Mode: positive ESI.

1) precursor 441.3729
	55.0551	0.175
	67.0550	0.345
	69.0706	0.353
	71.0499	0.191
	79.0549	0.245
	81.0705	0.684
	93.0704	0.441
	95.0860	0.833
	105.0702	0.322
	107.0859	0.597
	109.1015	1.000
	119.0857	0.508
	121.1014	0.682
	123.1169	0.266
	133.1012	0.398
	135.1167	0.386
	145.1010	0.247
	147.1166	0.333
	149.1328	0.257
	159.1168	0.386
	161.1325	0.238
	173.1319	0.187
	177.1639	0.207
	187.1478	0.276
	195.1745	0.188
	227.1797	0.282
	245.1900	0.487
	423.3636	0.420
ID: Unknown. CE 27.5.

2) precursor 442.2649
	57.0344	0.257 C3H5O+
	61.0293	0.137 C2H5O2+
	69.0343	0.337 C4H5O+
	69.0721	0.081
	71.0135	0.031
	73.0292	0.519 C3H5O2+
	81.0344	0.078 C5H5O+
	85.0291	1.000 C4H5O2+
	87.0447	0.037 C4H7O2+
	91.0396	0.054 C3H7O3+
	97.0290	0.477 C5H5O2+
	99.0445	0.042 C5H7O2+
	109.0287	0.101 C6H5O2+
	115.0393	0.317 C5H7O3+
	127.0391	0.252 C6H7O3+
	133.0498	0.054 C5H9O4+
	145.0496	0.485 C6H9O4+
	163.0600	0.161 C6H11O5+
	241.0709	0.043 C11H13O6+
ID: [M+NH4]+, C19H36O10, CCCCCCCCOC1OC(COC2OCC(O)C(O)C2O)C(O)C(O)C1O, 2-octoxy-6-[[(2S,3R,4S,5R)-3,4,5-trihydroxyoxan-2-yl]oxymethyl]oxane-3,4,5-triol [level 2] A positional isomer or stereoisomer could give the same spectrum. CE 27.5.

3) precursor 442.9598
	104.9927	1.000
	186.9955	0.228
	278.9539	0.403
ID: Not annotated. CE 27.5.

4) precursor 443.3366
	55.0551	0.330 C4H7+
	67.0551	0.562 C5H7+
	69.0707	0.537 C5H9+
	79.0549	0.426 C6H7+
	81.0705	0.938 C6H9+
	83.0862	0.282 C6H11+
	91.0548	0.197 C7H7+
	93.0705	0.622 C7H9+
	95.0860	1.000 C7H11+
	97.0652	0.143 C6H9O+
	105.0704	0.312 C8H9+
	107.0859	0.432 C8H11+
	109.1015	0.489 C8H13+
	119.0858	0.331 C9H11+
	121.1015	0.448 C9H13+
	131.0856	0.178 C10H11+
	133.1013	0.253 C10H13+
	135.1167	0.204 C10H15+
	139.1116	0.212 C9H15O+
	145.1015	0.199 C11H13+
	147.1168	0.162 C11H15+
	159.1167	0.160 C12H15+
	233.1901	0.204 C16H25O+
	251.2004	0.635 C16H27O2+
	269.2112	0.303 C16H29O3+
	279.2327	0.225 C18H31O2+
	389.3054	0.267 C25H41O3+ loss of 3 H2O
	407.3194	0.204
ID: C25H47O6+ fits the precursor and fragments; [M+H]+ of C25H46O6. Structure not assigned. CE 27.5.

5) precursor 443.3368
	55.0551	0.378 C4H7+
	67.0550	0.598 C5H7+
	69.0707	0.476 C5H9+
	79.0549	0.379 C6H7+
	81.0705	0.920 C6H9+
	83.0862	0.278 C6H11+
	91.0547	0.160 C7H7+
	93.0705	0.534 C7H9+
	95.0860	1.000 C7H11+
	97.0654	0.158 C6H9O+
	105.0702	0.240 C8H9+
	107.0859	0.370 C8H11+
	109.1015	0.496 C8H13+
	119.0857	0.262 C9H11+
	121.1014	0.483 C9H13+
	123.1171	0.176 C9H15+
	133.1013	0.237 C10H13+
	135.1168	0.169 C10H15+
	139.1118	0.234 C9H15O+
	145.1011	0.179 C11H13+
	147.1169	0.140 C11H15+
	159.1168	0.166 C12H15+
	233.1899	0.185 C16H25O+
	251.2006	0.631 C16H27O2+
	269.2109	0.295 C16H29O3+
	279.2320	0.200 C18H31O2+
	389.3062	0.279 C25H41O3+ loss of 3 H2O
	407.3166	0.251 C25H43O4+ loss of 2 H2O
ID: Ion C25H47O6+; neutral C25H46O6, RDBE 3; structure open. CE 27.5.

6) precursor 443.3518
	67.0550	0.149 C5H7+
	69.0707	0.136 C5H9+
	81.0705	0.242 C6H9+
	91.0548	0.155 C7H7+
	93.0704	0.282 C7H9+
	95.0860	0.332 C7H11+
	105.0702	0.274 C8H9+
	107.0859	0.385 C8H11+
	109.1016	0.213 C8H13+
	119.0857	0.398 C9H11+
	121.1015	0.309 C9H13+
	133.1013	0.271 C10H13+
	135.1168	0.229 C10H15+
	145.1011	0.184 C11H13+
	147.1167	0.201 C11H15+
	151.1118	0.147 C10H15O+
	159.1167	0.150 C12H15+
	161.1326	0.233 C12H17+
	163.1483	0.236 C12H19+
	179.1431	0.422 C12H19O+
	201.1637	0.300 C15H21+
	203.1795	0.251 C15H23+
	217.1586	0.326 C15H21O+
	235.1691	0.527
	407.3307	1.000 C29H43O+ loss of 2 H2O
	408.3347	0.142
	425.3421	0.215 C29H45O2+ loss of H2O
	443.3551	0.240 C29H47O3+ (precursor)
ID: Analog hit: Protopanaxatriol | CC(C)=CCCC(C)(O)C1CCC2(C)C1C(O)CC1C3(C)CCC(O)C(C)(C)C3C(O)CC12C | [M+H-2H2O]+ | delta +1.9793 | +O -CH2. Ion formula C29H47O3+. The scaffold is a hypothesis. CE 27.5.

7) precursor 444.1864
	55.0550	0.058 C4H7+
	56.0503	0.108 C3H6N+
	69.0344	0.100 C4H5O+
	70.0658	0.074 C4H8N+
	74.0608	1.000 C3H8NO+
	81.0343	0.078 C5H5O+
	82.0658	0.068 C5H8N+
	84.0815	0.090 C5H10N+
	85.0291	0.202 C4H5O2+
	91.0578	0.057
	97.0289	0.076 C5H5O2+
	98.0604	0.079 C5H8NO+
	100.0761	0.653 C5H10NO+
	102.0554	0.117 C4H8NO2+
	109.0291	0.087 C6H5O2+
	110.0604	0.052 C6H8NO+
	116.0708	0.420 C5H10NO2+
	120.0658	0.332 C4H10NO3+
	127.0389	0.084 C6H7O3+
	128.0709	0.177 C6H10NO2+
	144.0655	0.586 C6H10NO3+
	162.0763	0.229 C6H12NO4+
	225.0409	0.073
	235.0599	0.122 C12H11O5+
	270.0985	0.061 C12H16NO6+
	272.1137	0.056 C12H18NO6+
	288.1070	0.081
	306.1191	0.061 C12H20NO8+
ID: Likely formula C20H29NO10 ([M+H]+, ion C20H30NO10+). Estimated probability 0.92. CE 27.5.

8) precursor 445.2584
	55.0550	0.380 C4H7+
	67.0551	0.555 C5H7+
	69.0707	0.533 C5H9+
	79.0549	0.367 C6H7+
	81.0707	0.766 C6H9+
	91.0549	0.477 C7H7+
	93.0704	0.518 C7H9+
	95.0862	0.910 C7H11+
	105.0702	0.776 C8H9+
	107.0861	0.626 C8H11+
	109.1017	0.471 C8H13+
	119.0860	0.377 C9H11+
	121.0652	0.398 C8H9O+
	121.1015	0.561 C9H13+
	131.0857	0.440 C10H11+
	133.1014	0.410 C10H13+
	135.1171	0.310 C10H15+
	137.0962	0.323 C9H13O+
	145.1014	0.661 C11H13+
	159.1167	0.451 C12H15+
	163.0752	0.342 C10H11O2+
	187.1478	0.641 C14H19+
	191.0697	0.352 C11H11O3+
	201.1640	0.426 C15H21+
	209.0806	1.000 C11H13O4+
	221.0809	0.548 C12H13O4+
	239.0913	0.726 C12H15O5+
	427.2467	0.457
ID: Ion formula C26H37O6+; adduct and structure open. Estimated probability 0.99. CE 27.5.

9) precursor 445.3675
	67.0550	0.202 C5H7+
	69.0707	0.201 C5H9+
	81.0705	0.438 C6H9+
	93.0704	0.300 C7H9+
	95.0860	0.829 C7H11+
	97.0653	0.208 C6H9O+
	105.0705	0.310 C8H9+
	107.0860	0.435 C8H11+
	109.1015	0.305 C8H13+
	119.0857	0.365 C9H11+
	121.1014	0.468 C9H13+
	123.1170	0.237 C9H15+
	133.1011	0.251 C10H13+
	135.1169	0.362 C10H15+
	137.0961	0.171 C9H13O+
	145.1009	0.211 C11H13+
	147.1167	0.172 C11H15+
	159.1167	0.383 C12H15+
	165.0911	0.168 C10H13O2+
	175.1486	0.166 C13H19+
	191.0709	0.168 C11H11O3+
	191.1795	0.929 C14H23+
	201.1638	0.293 C15H21+
	209.0806	0.278
	209.1901	1.000 C14H25O+
	219.1745	0.190 C15H23O+
	237.1846	0.245 C15H25O2+
	445.3684	0.500 C29H49O3+ (precursor)
ID: Tentative composition C29H49O3+. Estimated probability 0.78. CE 27.5.

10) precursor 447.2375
	83.0133	0.049 C4H3O2+
	113.0600	0.153 C6H9O2+
	121.1013	0.034
	137.0598	0.115 C8H9O2+
	139.1116	0.034
	165.0911	0.187 C10H13O2+
	175.0752	0.096 C11H11O2+
	178.0631	0.031
	193.0859	0.420 C11H13O3+
	211.0964	1.000 C11H15O4+
	212.1001	0.037
	237.1485	0.094 C14H21O3+
	429.2270	0.241 C25H33O6+ loss of H2O
ID: Ion formula C25H35O7+; adduct and structure open. Estimated probability 1.00. CE 27.5.

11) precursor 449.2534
	55.0551	0.060 C4H7+
	57.0708	0.207 C4H9+
	67.0551	0.090 C5H7+
	69.0707	0.061 C5H9+
	79.0549	0.073 C6H7+
	81.0706	0.107 C6H9+
	85.0654	0.146 C5H9O+
	93.0705	0.107 C7H9+
	95.0860	0.088 C7H11+
	97.0654	0.105 C6H9O+
	105.0702	0.073 C8H9+
	107.0860	0.098 C8H11+
	119.0858	0.072 C9H11+
	121.1014	0.157 C9H13+
	135.1172	0.068 C10H15+
	137.0961	0.076 C9H13O+
	139.1118	0.121 C9H15O+
	149.0960	0.064 C10H13O+
	167.1067	0.092 C10H15O2+
	171.1016	0.069 C9H15O3+
	209.1536	0.089 C13H21O2+
	211.0963	0.088 C11H15O4+
	237.1484	0.569 C14H21O3+
	251.1641	0.205 C15H23O3+
	279.1590	1.000 C16H23O4+
	280.1625	0.062
	347.1851	0.091 C20H27O5+
	365.1957	0.132 C20H29O6+ loss of C5H8O
ID: Likely formula C25H36O7 ([M+H]+, ion C25H37O7+). Estimated probability 0.84. CE 27.5.

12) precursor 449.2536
	57.0708	0.193 C4H9+
	67.0551	0.194 C5H7+
	71.0500	0.101 C4H7O+
	81.0706	0.159 C6H9+
	85.0654	0.122 C5H9O+
	93.0705	0.127 C7H9+
	95.0861	0.155 C7H11+
	97.0654	0.104 C6H9O+
	107.0860	0.107 C8H11+
	109.1016	0.115 C8H13+
	119.0859	0.100 C9H11+
	121.1015	0.134 C9H13+
	127.1120	0.195 C8H15O+
	133.1013	0.126 C10H13+
	137.0962	0.254 C9H13O+
	151.1117	0.174 C10H15O+
	161.0963	0.156 C11H13O+
	173.1177	0.215 C9H17O3+
	179.1068	0.258 C11H15O2+
	221.1536	0.196 C14H21O2+
	235.1332	0.134 C14H19O3+
	237.1485	0.111 C14H21O3+
	249.1487	1.000 C15H21O3+
	263.1645	0.262 C16H23O3+
	347.1855	0.107 C20H27O5+
	365.1963	0.328 C20H29O6+ loss of C5H8O
	431.2428	0.158 C25H35O6+ loss of H2O
	449.2535	0.583 C25H37O7+ (precursor)
ID: Ion formula C25H37O7+; adduct and structure open. Estimated probability 0.98. CE 27.5.

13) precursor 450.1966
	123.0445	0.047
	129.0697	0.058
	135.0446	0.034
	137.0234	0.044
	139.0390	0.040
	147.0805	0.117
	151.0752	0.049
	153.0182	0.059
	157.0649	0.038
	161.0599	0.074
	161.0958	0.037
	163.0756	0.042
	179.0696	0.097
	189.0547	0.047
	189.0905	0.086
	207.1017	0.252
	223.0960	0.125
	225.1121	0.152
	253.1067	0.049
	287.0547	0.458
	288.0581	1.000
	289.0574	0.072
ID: No annotation. CE 27.5.

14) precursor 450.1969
	79.0548	0.034
	85.0290	0.043 C4H5O2+
	103.0547	0.031
	105.0703	0.382 C8H9+
	115.0545	0.054 C9H7+
	121.0652	0.043 C8H9O+
	133.0648	0.365 C9H9O+
	143.0602	0.031
	161.0598	0.435 C10H9O2+
	167.0703	0.130 C9H11O3+
	193.0860	1.000 C11H13O3+
	194.0889	0.045
	253.1070	0.189 C13H17O5+
	271.1182	0.049 C13H19O6+
	319.0445	0.041
ID: Likely formula C19H28O11 ([M+NH4]+, ion C19H32NO11+). Estimated probability 0.88. CE 27.5.
Possible structures for C19H28O11 [M+NH4]+ (probability): COC(=O)C1=COC(OC2OC(CO)C(O)C(O)C2O)C2C(COC(C)=O)CCC12 (0.14) | COC(=O)C1=COC(OC2OC(CO)C(O)C(O)C2O)C2C1CCC2(C)OC(C)=O (0.12) | other (0.74)

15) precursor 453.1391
	69.0342	0.042 C4H5O+
	79.0185	0.045 C5H3O+
	81.0341	0.068 C5H5O+
	85.0290	0.056 C4H5O2+
	97.0290	0.039
	109.0289	0.047 C6H5O2+
	123.0443	0.072 C7H7O2+
	125.0234	0.037
	127.0391	0.067 C6H7O3+
	143.0338	0.054 C6H7O4+
	147.0439	0.039
	153.0182	1.000 C7H5O4+
	171.0289	0.108 C7H7O5+
	177.0547	0.034
	291.0280	0.045
	297.0600	0.042 C13H13O8+
	315.0709	0.055 C13H15O9+
ID: Likely formula C21H24O11 ([M+H]+, ion C21H25O11+). Estimated probability 0.96. CE 27.5.
Possible structures for C21H24O11 [M+H]+ (probability): O=C(OCC1OC(Oc2ccc(CCO)cc2)C(O)C(O)C1O)c1cc(O)c(O)c(O)c1 (0.10) | 6'-O-Galloylsalidroside, O=C(OCC1OC(OCCc2ccc(O)cc2)C(O)C(O)C1O)c1cc(O)c(O)c(O)c1 (0.08) | other (0.82)

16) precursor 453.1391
	55.0187	0.040 C3H3O+
	69.0342	0.055 C4H5O+
	81.0342	0.031
	85.0291	0.152 C4H5O2+
	93.0706	0.031
	97.0288	0.054 C5H5O2+
	109.0289	0.032
	111.0444	0.041 C6H7O2+
	119.0495	0.060 C8H7O+
	123.0443	0.661 C7H7O2+
	127.0393	0.050 C6H7O3+
	139.0390	1.000 C7H7O3+
	147.0442	0.175 C9H7O2+
	151.0395	0.053 C8H7O3+
	153.0184	0.064 C7H5O4+
	161.0603	0.048 C10H9O2+
	163.0393	0.070 C9H7O3+
	165.0550	0.160 C9H9O3+
	181.0498	0.037
	205.0499	0.039
	207.0655	0.045 C11H11O4+
	273.0764	0.041 C15H13O5+
	291.0858	0.257 C15H15O6+
	407.0033	0.035
	434.9986	0.037
	453.1348	0.070 C21H25O11+ (precursor)
ID: Likely formula C21H24O11 ([M+H]+, ion C21H25O11+). Estimated probability 0.96. CE 27.5.
Possible structures for C21H24O11 [M+H]+ (probability): Catechin 7-O-glucopyranoside, OCC1OC(Oc2cc(O)c3c(c2)OC(c2ccc(O)c(O)c2)C(O)C3)C(O)C(O)C1O (0.50) | Catechin-5-O-glucoside, OCC1OC(Oc2cc(O)cc3c2CC(O)C(c2ccc(O)c(O)c2)O3)C(O)C(O)C1O (0.17) | Catechin 4'-O-glucopyranoside, OCC1OC(Oc2ccc(C3Oc4cc(O)cc(O)c4CC3O)cc2O)C(O)C(O)C1O (0.07) | Catechin 3'-glucoside, OCC1OC(Oc2cc(C3Oc4cc(O)cc(O)c4CC3O)ccc2O)C(O)C(O)C1O (0.05) | other (0.21)

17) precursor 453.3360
	67.0551	0.250 C5H7+
	81.0706	0.519 C6H9+
	93.0704	0.484 C7H9+
	95.0860	0.713 C7H11+
	105.0702	0.678 C8H9+
	107.0859	0.765 C8H11+
	109.1016	0.466 C8H13+
	119.0857	1.000 C9H11+
	121.1014	0.553 C9H13+
	131.0856	0.360 C10H11+
	133.1013	0.620 C10H13+
	135.1169	0.277 C10H15+
	145.1012	0.532 C11H13+
	147.1167	0.315 C11H15+
	159.1169	0.550 C12H15+
	161.1326	0.241 C12H17+
	173.1328	0.335 C13H17+
	175.1485	0.329 C13H19+
	177.1638	0.234 C13H21+
	187.1483	0.512 C14H19+
	189.1638	0.516 C14H21+
	201.1639	0.735 C15H21+
	205.1588	0.239 C14H21O+
	213.1638	0.294 C16H21+
	215.1797	0.343 C16H23+
	219.1744	0.387 C15H23O+
	407.3313	0.514 C29H43O+ loss of CH2O2
	453.3380	0.355 C30H45O3+ (precursor)
ID: Ion formula C30H45O3+; adduct and structure open. Estimated probability 1.00. CE 27.5.

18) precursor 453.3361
	67.0550	0.246 C5H7+
	69.0707	0.304 C5H9+
	81.0705	0.515 C6H9+
	91.0548	0.262 C7H7+
	93.0704	0.514 C7H9+
	95.0861	1.000 C7H11+
	105.0703	0.635 C8H9+
	107.0859	0.819 C8H11+
	109.1015	0.470 C8H13+
	119.0858	0.930 C9H11+
	121.1014	0.729 C9H13+
	131.0856	0.353 C10H11+
	133.1013	0.637 C10H13+
	135.1170	0.393 C10H15+
	145.1013	0.608 C11H13+
	147.1169	0.334 C11H15+
	159.1169	0.481 C12H15+
	161.1325	0.277 C12H17+
	173.1323	0.306 C13H17+
	175.1482	0.526 C13H19+
	177.1636	0.267 C13H21+
	187.1482	0.493 C14H19+
	189.1638	0.433 C14H21+
	201.1638	0.697 C15H21+
	205.1589	0.392 C14H21O+
	407.3315	0.702 C29H43O+ loss of CH2O2
	435.3265	0.446 C30H43O2+ loss of H2O
	453.3373	0.880 C30H45O3+ (precursor)
ID: Ion formula C30H45O3+; adduct and structure open. Estimated probability 1.00. CE 27.5.

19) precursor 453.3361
	55.0551	0.252 C4H7+
	67.0550	0.279 C5H7+
	69.0706	0.302 C5H9+
	79.0549	0.273 C6H7+
	81.0705	0.609 C6H9+
	91.0547	0.313 C7H7+
	93.0704	0.562 C7H9+
	95.0860	0.811 C7H11+
	105.0702	0.635 C8H9+
	107.0860	0.817 C8H11+
	109.1015	0.368 C8H13+
	119.0857	0.886 C9H11+
	121.1015	0.640 C9H13+
	131.0857	0.310 C10H11+
	133.1013	0.614 C10H13+
	135.1170	0.376 C10H15+
	145.1011	0.579 C11H13+
	147.1168	0.384 C11H15+
	159.1169	0.474 C12H15+
	173.1326	0.259 C13H17+
	175.1485	0.350 C13H19+
	187.1482	0.432 C14H19+
	189.1638	0.429 C14H21+
	201.1638	0.525 C15H21+
	219.1745	0.329 C15H23O+
	407.3311	0.514 C29H43O+ loss of CH2O2
	435.3261	0.479 C30H43O2+ loss of H2O
	453.3385	1.000 C30H45O3+ (precursor)
ID: Ion formula C30H45O3+; adduct and structure open. Estimated probability 1.00. CE 27.5.

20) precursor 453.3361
	67.0550	0.263 C5H7+
	69.0707	0.298 C5H9+
	81.0705	0.566 C6H9+
	91.0548	0.286 C7H7+
	93.0705	0.453 C7H9+
	95.0860	0.828 C7H11+
	105.0703	0.619 C8H9+
	107.0859	0.703 C8H11+
	109.1015	0.389 C8H13+
	119.0858	1.000 C9H11+
	121.1014	0.650 C9H13+
	131.0857	0.367 C10H11+
	133.1013	0.710 C10H13+
	135.1169	0.352 C10H15+
	145.1012	0.644 C11H13+
	147.1169	0.359 C11H15+
	157.1014	0.354 C12H13+
	159.1168	0.515 C12H15+
	161.1324	0.353 C12H17+
	173.1327	0.311 C13H17+
	175.1482	0.358 C13H19+
	177.1636	0.265 C13H21+
	187.1481	0.670 C14H19+
	189.1636	0.446 C14H21+
	199.1481	0.307 C15H19+
	201.1638	0.673 C15H21+
	435.3266	0.568 C30H43O2+ loss of H2O
	453.3390	0.915 C30H45O3+ (precursor)
ID: Ion formula C30H45O3+; adduct and structure open. Estimated probability 1.00. CE 27.5.

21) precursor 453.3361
	67.0551	0.226 C5H7+
	69.0706	0.295 C5H9+
	79.0549	0.219 C6H7+
	81.0705	0.547 C6H9+
	91.0547	0.245 C7H7+
	93.0704	0.494 C7H9+
	95.0860	0.650 C7H11+
	105.0703	0.550 C8H9+
	107.0859	0.654 C8H11+
	109.1015	0.369 C8H13+
	119.0858	0.754 C9H11+
	121.1014	0.497 C9H13+
	131.0857	0.265 C10H11+
	133.1012	0.421 C10H13+
	135.1169	0.329 C10H15+
	145.1011	0.481 C11H13+
	147.1168	0.364 C11H15+
	149.1326	0.234 C11H17+
	159.1169	0.356 C12H15+
	161.1324	0.239 C12H17+
	173.1324	0.320 C13H17+
	175.1484	0.330 C13H19+
	187.1481	0.460 C14H19+
	189.1638	0.406 C14H21+
	201.1637	0.311 C15H21+
	407.3312	0.530 C29H43O+ loss of CH2O2
	435.3271	0.309 C30H43O2+ loss of H2O
	453.3383	1.000 C30H45O3+ (precursor)
ID: Ion formula C30H45O3+; adduct and structure open. Estimated probability 1.00. CE 27.5.

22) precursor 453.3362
	67.0550	0.281 C5H7+
	69.0706	0.273 C5H9+
	79.0549	0.265 C6H7+
	81.0705	0.574 C6H9+
	91.0547	0.338 C7H7+
	93.0703	0.507 C7H9+
	95.0860	0.805 C7H11+
	105.0702	0.662 C8H9+
	107.0859	0.821 C8H11+
	109.1014	0.433 C8H13+
	119.0857	0.857 C9H11+
	121.1014	0.584 C9H13+
	131.0856	0.341 C10H11+
	133.1011	0.611 C10H13+
	135.1168	0.310 C10H15+
	145.1012	0.542 C11H13+
	147.1168	0.395 C11H15+
	159.1167	0.441 C12H15+
	161.1325	0.317 C12H17+
	173.1324	0.329 C13H17+
	175.1481	0.327 C13H19+
	187.1480	0.422 C14H19+
	189.1637	0.443 C14H21+
	201.1637	0.414 C15H21+
	213.1635	0.246
	407.3329	0.352 C29H43O+ loss of CH2O2
	435.3300	0.270
	453.3398	1.000 C30H45O3+ (precursor)
ID: Neutral formula C30H46O4 ([M+H-H2O]+); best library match enoxolone, SMILES CC1(C(=O)O)CCC2(C)CCC3(C)C(=CC(=O)C4C5(C)CCC(O)C(C)(C)C5CCC43C)C2C1. CE 27.5.

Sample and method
Species named by the depositors: Callistemon rigidus
Acquired on: Q Exactive
Project: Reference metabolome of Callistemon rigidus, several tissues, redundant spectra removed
